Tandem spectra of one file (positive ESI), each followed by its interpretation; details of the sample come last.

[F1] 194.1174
mz: 72.080, int: 15, assignment: C4H10N+
mz: 105.033, int: 2, assignment: C7H5O+
mz: 135.044, int: 8, assignment: C8H7O2+
mz: 149.059, int: 26, assignment: C9H9O2+
mz: 176.107, int: 1
mz: 194.117, int: 100, assignment: precursor
Assignment: Likely formula C11H15NO2 ([M+H]+, ion C11H16NO2+). Eluted at 38 s.
Structure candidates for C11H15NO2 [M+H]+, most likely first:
  N-ethyl-N-(2-hydroxyethyl)benzamide, CCN(CCO)C(=O)c1ccccc1, p=0.26
  2-(Dimethylamino)ethyl benzoate, CN(C)CCOC(=O)c1ccccc1, p=0.09
  3-[1-(dimethylamino)ethoxy]benzaldehyde, CC(Oc1cccc(C=O)c1)N(C)C, p=0.08
  other, p=0.57

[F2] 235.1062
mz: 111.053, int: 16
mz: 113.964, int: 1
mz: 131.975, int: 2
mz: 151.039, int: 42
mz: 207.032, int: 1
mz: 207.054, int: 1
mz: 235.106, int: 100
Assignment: No confident match or formula. Eluted at 100 s.

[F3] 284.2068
mz: 89.059, int: 39, assignment: C4H9O2+
mz: 107.070, int: 5, assignment: C4H11O3+
mz: 133.086, int: 60, assignment: C6H13O3+
mz: 151.096, int: 10, assignment: C6H15O4+
mz: 177.112, int: 14
mz: 195.123, int: 6, assignment: C8H19O5+
mz: 239.149, int: 100, assignment: C10H23O6+
Assignment: Likely formula C12H26O6 ([M+NH4]+, ion C12H30NO6+). Likely class: Organooxygen compounds. Eluted at 131 s.
Structure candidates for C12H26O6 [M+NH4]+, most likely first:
  3,6,9,12,15-Pentaoxaheptadecan-1-ol, CCOCCOCCOCCOCCOCCO, p=0.52
  other, p=0.48

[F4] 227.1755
mz: 83.086, int: 1
mz: 100.112, int: 68, assignment: C6H14N+
mz: 117.138, int: 2
mz: 136.904, int: 2
mz: 209.165, int: 44, assignment: C12H21N2O+
mz: 227.175, int: 100, assignment: precursor
Assignment: The ion is C12H23N2O2+. Eluted at 156 s.

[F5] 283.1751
mz: 74.065, int: 3
mz: 89.059, int: 100, assignment: C4H9O2+ from *CCOCCO
mz: 107.069, int: 9
mz: 120.035, int: 4
mz: 128.074, int: 4
mz: 133.086, int: 75, assignment: C6H13O3+ from *CCOCCOCCO
mz: 151.095, int: 6, assignment: C6H15O4+ from *OCCOCCOCCO
mz: 166.883, int: 3
mz: 177.111, int: 17, assignment: C8H17O4+ from *CCOCCOCCOCCO
mz: 195.120, int: 4
mz: 231.279, int: 4
mz: 239.149, int: 6, assignment: C10H23O6+
mz: 276.913, int: 5
mz: 283.173, int: 12, assignment: precursor
Assignment: [M+H]+ of Hexaethylene glycol (C12H26O7); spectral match. OCCOCCOCCOCCOCCOCCO. (Organooxygen compounds). Eluted at 160 s.

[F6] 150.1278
mz: 91.054, int: 47, assignment: C7H7+
mz: 116.966, int: 34
mz: 119.085, int: 75, assignment: C9H11+
mz: 131.953, int: 2
mz: 139.982, int: 26
mz: 140.951, int: 2
mz: 144.960, int: 3
mz: 150.127, int: 100, assignment: precursor
Assignment: The ion is C10H16N+. Likely class: Benzene and substituted derivatives. Eluted at 165 s.

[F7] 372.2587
mz: 89.059, int: 65, assignment: C4H9O2+
mz: 103.038, int: 2
mz: 107.070, int: 6, assignment: C4H11O3+
mz: 131.070, int: 3
mz: 133.086, int: 100, assignment: C6H13O3+
mz: 151.097, int: 4, assignment: C6H15O4+
mz: 177.112, int: 26, assignment: C8H17O4+
mz: 221.138, int: 4
mz: 239.147, int: 7, assignment: C10H23O6+
mz: 283.174, int: 8, assignment: C12H27O7+
mz: 327.201, int: 44, assignment: C14H31O8+
mz: 372.262, int: 2, assignment: precursor
Assignment: Likely formula C16H34O8 ([M+NH4]+, ion C16H38NO8+). Likely class: Organooxygen compounds. Eluted at 170 s.
Structure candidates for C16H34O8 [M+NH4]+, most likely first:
  CCOCCOCCOCCOCCOCCOCCOCCO, p=0.20
  other, p=0.80

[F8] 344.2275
mz: 89.059, int: 71, assignment: C4H9O2+ from *CCOCCO
mz: 107.070, int: 8, assignment: C4H11O3+ from *OCCOCCO
mz: 133.085, int: 100, assignment: C6H13O3+ from *CCOCCOCCO
mz: 158.152, int: 2
mz: 177.112, int: 26, assignment: C8H17O4+ from *CCOCCOCCOCCO
mz: 202.023, int: 2
mz: 218.118, int: 2
mz: 221.138, int: 4
mz: 226.767, int: 2
mz: 229.233, int: 2
mz: 232.275, int: 2
mz: 239.149, int: 5, assignment: C10H23O6+ from *OCCOCCOCCOCCOCCO
mz: 283.175, int: 5, assignment: C12H27O7+ from *OCCOCCOCCOCCOCCOCCO
mz: 327.200, int: 24, assignment: C14H31O8+
Assignment: heptaethylene glycol, OCCOCCOCCOCCOCCOCCOCCO; C14H30O8, [M+NH4]+. No standard was run. Likely class: Organooxygen compounds. Eluted at 171 s.
Structure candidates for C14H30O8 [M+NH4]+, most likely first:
  heptaethylene glycol, OCCOCCOCCOCCOCCOCCOCCO, p=0.95
  other, p=0.05

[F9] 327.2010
mz: 87.044, int: 3
mz: 89.059, int: 100, assignment: C4H9O2+
mz: 107.070, int: 9, assignment: C4H11O3+
mz: 133.085, int: 88, assignment: C6H13O3+
mz: 151.096, int: 3
mz: 177.111, int: 15, assignment: C8H17O4+
mz: 239.149, int: 2
mz: 283.177, int: 2
mz: 327.200, int: 4, assignment: precursor
Assignment: The ion is C14H31O8+. Likely class: Organooxygen compounds. Eluted at 172 s.

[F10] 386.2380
mz: 87.044, int: 19, assignment: C4H7O2+
mz: 89.059, int: 54, assignment: C4H9O2+
mz: 103.039, int: 100, assignment: C4H7O3+
mz: 131.070, int: 21, assignment: C6H11O3+
mz: 133.086, int: 91, assignment: C6H13O3+
mz: 147.065, int: 24, assignment: C6H11O4+
mz: 163.095, int: 10
mz: 175.096, int: 18, assignment: C8H15O4+
mz: 177.113, int: 19
mz: 191.091, int: 13, assignment: C8H15O5+
mz: 207.122, int: 17, assignment: C9H19O5+
mz: 235.116, int: 10
mz: 239.148, int: 10, assignment: C10H23O6+
mz: 341.181, int: 27
Assignment: Likely formula C16H32O9 ([M+NH4]+, ion C16H36NO9+). Eluted at 174 s.
Structure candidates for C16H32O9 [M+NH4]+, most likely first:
  CCOC(=O)COCCOCCOCCOCCOCCOCCO, p=0.14
  other, p=0.86

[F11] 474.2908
mz: 87.044, int: 29, assignment: C4H7O2+
mz: 89.059, int: 66, assignment: C4H9O2+
mz: 103.039, int: 100, assignment: C4H7O3+
mz: 107.070, int: 6, assignment: C4H11O3+
mz: 131.070, int: 19, assignment: C6H11O3+
mz: 133.086, int: 95, assignment: C6H13O3+
mz: 147.065, int: 17, assignment: C6H11O4+
mz: 163.097, int: 9
mz: 175.097, int: 14, assignment: C8H15O4+
mz: 177.112, int: 29, assignment: C8H17O4+
mz: 207.122, int: 10, assignment: C9H19O5+
mz: 219.123, int: 6
mz: 235.119, int: 12, assignment: C13H17NO3+•
mz: 429.234, int: 9
Assignment: Likely formula C20H40O11 ([M+NH4]+, ion C20H44NO11+). Eluted at 205 s.
Structure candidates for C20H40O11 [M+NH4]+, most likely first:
  CCOC(=O)COCCOCCOCCOCCOCCOCCOCCOCCO (in silico), p=0.19
  other, p=0.81

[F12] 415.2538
mz: 87.044, int: 5, assignment: C4H7O2+
mz: 89.059, int: 100, assignment: C4H9O2+
mz: 107.070, int: 9, assignment: C4H11O3+
mz: 131.070, int: 2, assignment: C6H11O3+
mz: 133.086, int: 80, assignment: C6H13O3+
mz: 151.096, int: 2
mz: 177.112, int: 12, assignment: C8H17O4+
Assignment: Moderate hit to Nonaethylene glycol, OCCOCCOCCOCCOCCOCCOCCOCCOCCO; C18H38O10 as [M+H]+. The formula is firmer than the structure. Belongs to Organic oxygen compounds > Organooxygen compounds. Eluted at 206 s.

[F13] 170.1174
mz: 79.054, int: 4, assignment: C6H7+
mz: 83.085, int: 11, assignment: C6H11+
mz: 93.070, int: 6, assignment: C7H9+
mz: 97.101, int: 28, assignment: C7H13+
mz: 100.112, int: 3, assignment: C6H14N+
mz: 107.085, int: 32, assignment: C8H11+
mz: 109.101, int: 5, assignment: C8H13+
mz: 124.112, int: 16, assignment: C8H14N+
mz: 125.096, int: 47, assignment: C8H13O+
mz: 135.080, int: 29, assignment: C9H11O+
mz: 142.122, int: 42, assignment: C8H16NO+
mz: 152.107, int: 15, assignment: C9H14NO+
mz: 153.091, int: 24, assignment: C9H13O2+
mz: 170.117, int: 100, assignment: precursor
Assignment: The ion is C9H16NO2+. Eluted at 209 s.

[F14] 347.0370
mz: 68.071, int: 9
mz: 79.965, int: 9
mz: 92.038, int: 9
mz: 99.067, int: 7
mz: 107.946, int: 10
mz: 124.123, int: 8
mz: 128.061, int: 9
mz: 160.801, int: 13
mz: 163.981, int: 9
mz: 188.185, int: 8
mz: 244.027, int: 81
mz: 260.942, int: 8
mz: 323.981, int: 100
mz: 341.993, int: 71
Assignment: No confident match or formula. Eluted at 220 s.

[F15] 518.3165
mz: 87.044, int: 27, assignment: C4H7O2+
mz: 89.059, int: 75, assignment: C4H9O2+
mz: 103.039, int: 98, assignment: C4H7O3+
mz: 107.069, int: 9, assignment: C4H11O3+
mz: 108.871, int: 6
mz: 131.070, int: 11, assignment: C6H11O3+
mz: 133.085, int: 100, assignment: C6H13O3+
mz: 147.065, int: 24, assignment: C6H11O4+
mz: 163.095, int: 10, assignment: C7H15O4+
mz: 175.095, int: 14, assignment: C8H15O4+
mz: 177.112, int: 23, assignment: C8H17O4+
mz: 207.121, int: 9
mz: 235.117, int: 9, assignment: C10H19O6+
mz: 302.064, int: 6
Assignment: Likely formula C22H44O12 ([M+NH4]+, ion C22H48NO12+). Likely class: Carboxylic acids and derivatives. Eluted at 220 s.
Structure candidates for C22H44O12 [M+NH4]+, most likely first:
  CCOC(=O)COCCOCCOCCOCCOCCOCCOCCOCCOCCO (in silico), p=0.20
  COC(=O)CCOCCOCCOCCOCCOCCOCCOCCOCCOCCO, p=0.03
  other, p=0.77

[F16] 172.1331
mz: 67.054, int: 14, assignment: C5H7+
mz: 91.049, int: 3
mz: 95.085, int: 7, assignment: C7H11+
mz: 109.101, int: 100, assignment: C8H13+
mz: 119.085, int: 9, assignment: C9H11+
mz: 125.960, int: 6
mz: 130.966, int: 14
mz: 137.096, int: 11, assignment: C9H13O+
mz: 148.977, int: 35
mz: 152.020, int: 3
mz: 154.122, int: 25, assignment: C9H16NO+
mz: 155.106, int: 56, assignment: C9H15O2+
mz: 166.987, int: 7
mz: 172.133, int: 41, assignment: precursor
Assignment: The ion is C9H18NO2+. Likely class: Lactones. Eluted at 224 s.

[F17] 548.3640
mz: 87.044, int: 8, assignment: C4H7O2+
mz: 89.059, int: 85, assignment: C4H9O2+
mz: 103.038, int: 2
mz: 107.070, int: 7, assignment: C4H11O3+
mz: 131.070, int: 5, assignment: C6H11O3+
mz: 133.086, int: 100, assignment: C6H13O3+
mz: 151.097, int: 3
mz: 175.096, int: 3
mz: 177.112, int: 29, assignment: C8H17O4+
mz: 221.140, int: 3
mz: 283.178, int: 2
Assignment: Likely formula C24H50O12 ([M+NH4]+, ion C24H54NO12+). Likely class: Organooxygen compounds. Eluted at 228 s.
Structure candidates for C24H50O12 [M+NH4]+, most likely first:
  CCOCCOCCOCCOCCOCCOCCOCCOCCOCCOCCOCCO (in silico), p=0.13
  other, p=0.87

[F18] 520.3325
mz: 87.044, int: 9, assignment: C4H7O2+
mz: 89.059, int: 89, assignment: C4H9O2+ from *CCOCCO
mz: 107.070, int: 8
mz: 131.070, int: 5, assignment: C6H11O3+
mz: 133.086, int: 100, assignment: C6H13O3+ from *CCOCCOCCO
mz: 151.096, int: 2
mz: 175.096, int: 3, assignment: C8H15O4+
mz: 177.112, int: 24, assignment: C8H17O4+ from *CCOCCOCCOCCO
mz: 221.138, int: 2, assignment: C10H21O5+ from *CCOCCOCCOCCOCCO
Assignment: [M+NH4]+ of undecaethylene glycol (C22H46O12); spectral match. C(COCCOCCOCCO)OCCOCCOCCOCCOCCOCCOCCO. Belongs to Organic oxygen compounds / Organooxygen compounds. Eluted at 229 s.

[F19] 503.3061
mz: 87.044, int: 9, assignment: C4H7O2+
mz: 89.059, int: 100, assignment: C4H9O2+ from *CCOCCO
mz: 107.070, int: 9, assignment: C4H11O3+ from *OCCOCCO
mz: 131.070, int: 3, assignment: C6H11O3+
mz: 133.086, int: 78, assignment: C6H13O3+ from *CCOCCOCCO
mz: 177.112, int: 12, assignment: C8H17O4+ from *CCOCCOCCOCCO
Assignment: Neutral formula C22H46O12 ([M+H]+); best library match undecaethylene glycol, SMILES OCCOCCOCCOCCOCCOCCOCCOCCOCCOCCOCCO. Isomers are not excluded. Class: Organooxygen compounds. Eluted at 230 s.

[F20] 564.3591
mz: 87.044, int: 10, assignment: C4H7O2+
mz: 89.059, int: 95, assignment: C4H9O2+
mz: 107.070, int: 8
mz: 131.070, int: 6, assignment: C6H11O3+
mz: 133.086, int: 100, assignment: C6H13O3+
mz: 175.096, int: 3, assignment: C8H15O4+
mz: 177.112, int: 24, assignment: C8H17O4+
mz: 221.138, int: 3, assignment: C10H21O5+
Assignment: C24H50O13, [M+NH4]+: dodecaethylene glycol or an isomer (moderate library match). OCCOCCOCCOCCOCCOCCOCCOCCOCCOCCOCCOCCO. Belongs to Organooxygen compounds. Eluted at 238 s.

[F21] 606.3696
mz: 55.892, int: 4
mz: 87.044, int: 20, assignment: C4H7O2+
mz: 89.059, int: 65, assignment: C4H9O2+
mz: 103.039, int: 100, assignment: C4H7O3+
mz: 107.070, int: 8, assignment: C4H11O3+
mz: 131.070, int: 13, assignment: C6H11O3+
mz: 133.086, int: 85, assignment: C6H13O3+
mz: 137.928, int: 4
mz: 147.065, int: 15, assignment: C6H11O4+
mz: 163.096, int: 6, assignment: C7H15O4+
mz: 177.112, int: 19, assignment: C8H17O4+
mz: 254.914, int: 5
mz: 309.061, int: 4
mz: 351.727, int: 4
Assignment: Likely formula C26H52O14 ([M+NH4]+, ion C26H56NO14+). Eluted at 243 s.
Structure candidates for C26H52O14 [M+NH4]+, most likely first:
  CCOC(=O)COCCOCCOCCOCCOCCOCCOCCOCCOCCOCCOCCO (in silico), p=0.11
  COC(=O)CCOCCOCCOCCOCCOCCOCCOCCOCCOCCOCCOCCO, p=0.06
  other, p=0.83

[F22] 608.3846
mz: 87.044, int: 13, assignment: C4H7O2+
mz: 89.059, int: 98, assignment: C4H9O2+
mz: 107.070, int: 8
mz: 117.091, int: 2, assignment: C6H13O2+
mz: 131.070, int: 6
mz: 133.086, int: 100, assignment: C6H13O3+
mz: 151.096, int: 2
mz: 175.096, int: 3
mz: 177.112, int: 20, assignment: C8H17O4+
Assignment: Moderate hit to HO-PEG13-OH, OCCOCCOCCOCCOCCOCCOCCOCCOCCOCCOCCOCCOCCO; C26H54O14 as [M+NH4]+. The formula is firmer than the structure. Eluted at 248 s.

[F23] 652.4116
mz: 87.044, int: 14, assignment: C4H7O2+
mz: 89.059, int: 100, assignment: C4H9O2+
mz: 107.070, int: 9
mz: 131.070, int: 6, assignment: C6H11O3+
mz: 133.086, int: 95, assignment: C6H13O3+
mz: 175.096, int: 4, assignment: C8H15O4+
mz: 177.112, int: 19, assignment: C8H17O4+
mz: 221.139, int: 2
Assignment: Formula C28H58O15, ion [M+NH4]+. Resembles HO-PEG14-OH (OCCOCCOCCOCCOCCOCCOCCOCCOCCOCCOCCOCCOCCOCCO) but not peak for peak; possibly an isomer. Eluted at 257 s.

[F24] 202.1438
mz: 59.887, int: 5
mz: 69.043, int: 6
mz: 70.102, int: 6
mz: 79.092, int: 7
mz: 97.101, int: 6, assignment: C7H13+
mz: 125.095, int: 19, assignment: C8H13O+
mz: 135.080, int: 14, assignment: C9H11O+
mz: 137.988, int: 6
mz: 142.122, int: 14, assignment: C8H16NO+
mz: 153.090, int: 7, assignment: C9H13O2+
mz: 170.117, int: 100, assignment: C9H16NO2+
Assignment: Likely formula C10H19NO3 ([M+H]+, ion C10H20NO3+). Eluted at 292 s.
Structure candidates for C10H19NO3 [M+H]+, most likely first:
  methyl 9-amino-9-oxononanoate, COC(=O)CCCCCCCC(N)=O, p=0.21
  other, p=0.79

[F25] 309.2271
mz: 59.047, int: 21
mz: 59.050, int: 100, assignment: C3H7O+
mz: 60.899, int: 4
mz: 70.907, int: 5
mz: 86.048, int: 5
mz: 90.944, int: 5
mz: 98.995, int: 5
mz: 99.080, int: 6, assignment: C6H11O+
mz: 117.091, int: 97, assignment: C6H13O2+
mz: 119.023, int: 5
mz: 152.020, int: 4
mz: 175.133, int: 12, assignment: C9H19O3+
mz: 221.073, int: 5
mz: 251.125, int: 9
Assignment: Likely formula C15H32O6 ([M+H]+, ion C15H33O6+). Likely class: Organooxygen compounds. Eluted at 297 s.
Structure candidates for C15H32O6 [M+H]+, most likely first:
  PPG (5), CC(O)COC(C)COC(C)COC(C)COC(C)CO, p=0.30
  CC(O)COCC(C)OC(C)COCC(C)OC(C)CO, p=0.06
  CC(O)COC(C)COCC(C)OCC(C)OCC(C)O, p=0.05
  other, p=0.59

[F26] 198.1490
mz: 69.070, int: 4, assignment: C5H9+
mz: 97.064, int: 4, assignment: C6H9O+
mz: 100.075, int: 3, assignment: C5H10NO+
mz: 107.085, int: 4, assignment: C8H11+
mz: 111.117, int: 3, assignment: C8H15+
mz: 114.091, int: 3, assignment: C6H12NO+
mz: 135.117, int: 32, assignment: C10H15+
mz: 152.143, int: 26, assignment: C10H18N+
mz: 153.127, int: 25, assignment: C10H17O+
mz: 163.111, int: 6, assignment: C11H15O+
mz: 170.154, int: 19, assignment: C10H20NO+
mz: 180.138, int: 8, assignment: C11H18NO+
mz: 181.122, int: 4, assignment: C11H17O2+
mz: 198.149, int: 100, assignment: precursor
Assignment: The ion is C11H20NO2+. Eluted at 301 s.

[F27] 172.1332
mz: 67.054, int: 12, assignment: C5H7+
mz: 83.085, int: 4
mz: 95.085, int: 5, assignment: C7H11+
mz: 109.101, int: 100, assignment: C8H13+
mz: 111.080, int: 5, assignment: C7H11O+
mz: 119.085, int: 10, assignment: C9H11+
mz: 125.961, int: 3
mz: 130.966, int: 8
mz: 137.096, int: 10, assignment: C9H13O+
mz: 148.977, int: 21
mz: 154.122, int: 24, assignment: C9H16NO+
mz: 155.106, int: 49, assignment: C9H15O2+
mz: 166.987, int: 4
mz: 172.133, int: 34, assignment: precursor
Assignment: The ion is C9H18NO2+. Likely class: Lactones. Eluted at 307 s.

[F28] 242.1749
mz: 95.085, int: 12, assignment: C7H11+
mz: 119.086, int: 8, assignment: C9H11+
mz: 123.081, int: 7, assignment: C8H11O+
mz: 135.117, int: 7, assignment: C10H15+
mz: 137.132, int: 14, assignment: C10H17+
mz: 161.132, int: 97, assignment: C12H17+
mz: 171.117, int: 15, assignment: C13H15+
mz: 179.143, int: 100, assignment: C12H19O+
mz: 189.127, int: 46, assignment: C13H17O+
mz: 197.152, int: 8, assignment: C12H21O2+
mz: 207.138, int: 63, assignment: C13H19O2+
mz: 224.164, int: 13, assignment: C13H22NO2+
mz: 225.148, int: 42, assignment: C13H21O3+
mz: 242.174, int: 28, assignment: precursor
Assignment: The ion is C13H24NO3+. Eluted at 335 s.

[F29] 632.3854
mz: 80.980, int: 5
mz: 89.059, int: 14, assignment: C4H9O2+
mz: 111.005, int: 4
mz: 117.066, int: 4
mz: 122.832, int: 4
mz: 133.085, int: 10, assignment: C6H13O3+
mz: 183.101, int: 6, assignment: C10H15O3+
mz: 201.112, int: 100, assignment: C10H17O4+
mz: 245.138, int: 29, assignment: C12H21O5+
mz: 289.163, int: 22, assignment: C14H25O6+
mz: 333.190, int: 8, assignment: C16H29O7+
mz: 454.365, int: 4
mz: 456.995, int: 4
mz: 474.473, int: 4
Assignment: Likely formula C28H54O14 ([M+NH4]+, ion C28H58NO14+). Eluted at 338 s.
Structure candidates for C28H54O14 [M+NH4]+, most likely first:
  O=C(CCCCCCC(=O)OCCOCCOCCOCCOCCO)OCCOCCOCCOCCOCCO (in silico), p=0.13
  O=C(O)CCCCCCC(=O)OCCOCCOCCOCCOCCOCCOCCOCCOCCOCCO (in silico), p=0.06
  other, p=0.81

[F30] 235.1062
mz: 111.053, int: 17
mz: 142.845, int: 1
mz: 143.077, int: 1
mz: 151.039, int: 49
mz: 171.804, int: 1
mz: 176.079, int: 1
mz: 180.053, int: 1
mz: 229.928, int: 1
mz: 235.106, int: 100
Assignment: Unassigned. Eluted at 342 s.

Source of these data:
Instrument: LTQ Orbitrap Elite
Study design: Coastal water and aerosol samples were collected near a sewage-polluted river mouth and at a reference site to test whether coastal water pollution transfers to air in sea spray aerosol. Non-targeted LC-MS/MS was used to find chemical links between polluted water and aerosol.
Run type: blank
Project: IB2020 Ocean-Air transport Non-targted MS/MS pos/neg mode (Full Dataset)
